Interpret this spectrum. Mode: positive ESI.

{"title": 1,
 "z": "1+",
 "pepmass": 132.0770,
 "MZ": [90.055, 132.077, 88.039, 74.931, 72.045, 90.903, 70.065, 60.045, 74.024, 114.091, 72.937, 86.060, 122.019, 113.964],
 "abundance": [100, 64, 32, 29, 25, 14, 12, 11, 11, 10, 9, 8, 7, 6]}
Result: Likely formula C4H9N3O2 ([M+H]+, ion C4H10N3O2+). Class: Carboxylic acids and derivatives. (p = 0.94). Elutes at 0.7 min.
Candidates for C4H9N3O2 [M+H]+, with the chance of each: 26% Creatine, CN(CC(=O)O)C(=N)N; 8% 3-(hydrazinylmethylideneamino)propanoic acid, NN=CNCCC(=O)O; 4% 3-Guanidinopropionic acid, NC(N)=NCCC(=O)O; 62% none of these

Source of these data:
Mass spectrometer: Q Exactive
Study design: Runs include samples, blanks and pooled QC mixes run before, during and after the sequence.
Project: Laboratory UC Berkeley Metabolomics
Tags: metabolomics, LC/MS
